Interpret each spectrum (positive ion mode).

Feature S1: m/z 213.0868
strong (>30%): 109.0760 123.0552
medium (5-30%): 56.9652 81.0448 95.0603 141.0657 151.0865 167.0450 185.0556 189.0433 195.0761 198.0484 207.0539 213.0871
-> Likely formula C9H12N2O4 ([M+H]+, ion C9H13N2O4+). It comes off at 1.6 min.
Peak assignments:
  81.0448 = C4H5N2+
  95.0603 = C5H7N2+
  109.0760 = C6H9N2+
  123.0552 = C6H7N2O+ (C3H6O3 lost)
  141.0657 = C6H9N2O2+ (C3H4O2 lost)
  151.0865 = C8H11N2O+ (CH2O3 lost)
  167.0450 = C7H7N2O3+ (C2H6O lost)
  185.0556 = C7H9N2O4+ (C2H4 lost)
  195.0761 = C9H11N2O3+ (H2O lost)
  213.0871 = C9H13N2O4+ precursor

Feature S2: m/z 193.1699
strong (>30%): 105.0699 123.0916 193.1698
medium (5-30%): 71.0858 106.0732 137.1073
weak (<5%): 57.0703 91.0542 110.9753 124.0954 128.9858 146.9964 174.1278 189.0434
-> Ion formula C12H21N2+; adduct and structure open. It comes off at 1.8 min.
Peak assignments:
  71.0858 = C5H11+
  105.0699 = C8H9+ (C4H12N2 lost)
  123.0916 = C7H11N2+ (C5H10 lost)
  137.1073 = C8H13N2+ (C4H8 lost)
  193.1698 = C12H21N2+ precursor

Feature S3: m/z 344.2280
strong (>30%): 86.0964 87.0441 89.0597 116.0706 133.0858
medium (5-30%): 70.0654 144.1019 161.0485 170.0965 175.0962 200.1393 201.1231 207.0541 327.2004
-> Ion formula C14H34NO8+; adduct and structure open. It comes off at 1.7 min.
Peak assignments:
  87.0441 = C4H7O2+
  89.0597 = C4H9O2+
  170.0965 = C12H12N+
  175.0962 = C8H15O4+
  327.2004 = C14H31O8+ (NH3 lost)

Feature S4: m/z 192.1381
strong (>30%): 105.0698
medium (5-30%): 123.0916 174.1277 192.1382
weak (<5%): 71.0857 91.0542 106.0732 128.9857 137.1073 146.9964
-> Ion formula C12H18NO+; adduct and structure open. Likely class: Benzene and substituted derivatives. It comes off at 1.7 min.
Peak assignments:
  105.0698 = C8H9+ (C4H9NO lost)
  174.1277 = C12H16N+ (H2O lost)
  192.1382 = C12H18NO+ precursor

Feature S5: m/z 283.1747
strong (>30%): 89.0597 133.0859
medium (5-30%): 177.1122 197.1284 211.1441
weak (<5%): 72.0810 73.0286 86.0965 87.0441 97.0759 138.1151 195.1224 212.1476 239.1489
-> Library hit: Hexaethylene glycol; C12H26O7; [M+H]+; OCCOCCOCCOCCOCCOCCO. Belongs to Organic oxygen compounds / Organooxygen compounds. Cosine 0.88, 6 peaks. It comes off at 1.6 min.
Peak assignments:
  87.0441 = C4H7O2+
  89.0597 = C4H9O2+
  177.1122 = C8H17O4+
  195.1224 = C8H19O5+ (C4H8O2 lost)
  239.1489 = C10H23O6+ (C2H4O lost)

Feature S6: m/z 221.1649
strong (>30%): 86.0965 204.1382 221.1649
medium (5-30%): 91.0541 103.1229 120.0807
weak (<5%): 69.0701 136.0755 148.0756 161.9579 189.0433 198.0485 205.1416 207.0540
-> Likely formula C13H20N2O ([M+H]+, ion C13H21N2O+). Likely class: Benzene and substituted derivatives. It comes off at 1.6 min.
Peak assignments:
  69.0701 = C5H9+
  86.0965 = C5H12N+
  91.0541 = C7H7+
  103.1229 = C5H15N2+
  120.0807 = C8H10N+
  204.1382 = C13H18NO+ (NH3 lost)
  221.1649 = C13H21N2O+ precursor
Possible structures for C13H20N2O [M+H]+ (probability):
  N-(5-aminopentyl)-2-phenylacetamide, NCCCCCNC(=O)Cc1ccccc1 (in silico): 0.23
  none of these: 0.77

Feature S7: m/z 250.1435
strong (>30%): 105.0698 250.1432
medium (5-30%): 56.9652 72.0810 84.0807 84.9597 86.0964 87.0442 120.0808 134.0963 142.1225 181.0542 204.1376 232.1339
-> Ion formula C14H20NO3+; adduct and structure open. It comes off at 1.6 min.
Peak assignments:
  72.0810 = C4H10N+
  84.0807 = C5H10N+
  86.0964 = C5H12N+
  87.0442 = C4H7O2+
  105.0698 = C8H9+
  120.0808 = C8H10N+
  134.0963 = C9H12N+
  142.1225 = C8H16NO+
  204.1376 = C13H18NO+ (CH2O2 lost)
  232.1339 = C14H18NO2+ (H2O lost)
  250.1432 = C14H20NO3+ precursor

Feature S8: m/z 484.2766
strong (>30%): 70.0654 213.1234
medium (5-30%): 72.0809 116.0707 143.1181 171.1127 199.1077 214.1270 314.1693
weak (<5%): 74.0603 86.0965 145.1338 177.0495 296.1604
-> Likely formula C22H37N5O7 ([M+H]+, ion C22H38N5O7+). Likely class: Polypeptides. It comes off at 1.7 min.
Peak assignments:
  70.0654 = C4H8N+
  72.0809 = C4H10N+
  116.0707 = C5H10NO2+
  143.1181 = C7H15N2O+
  171.1127 = C8H15N2O2+
  199.1077 = C9H15N2O3+
  213.1234 = C10H17N2O3+
Possible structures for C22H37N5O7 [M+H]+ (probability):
  CC(N)C(=O)NC(C(=O)NC(C(=O)N1CCCC1C(=O)N1CCCC1C(=O)O)C(C)O)C(C)C (in silico): 0.16
  none of these: 0.84

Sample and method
Source: Homo sapiens
Mass spectrometer: Q Exactive
Study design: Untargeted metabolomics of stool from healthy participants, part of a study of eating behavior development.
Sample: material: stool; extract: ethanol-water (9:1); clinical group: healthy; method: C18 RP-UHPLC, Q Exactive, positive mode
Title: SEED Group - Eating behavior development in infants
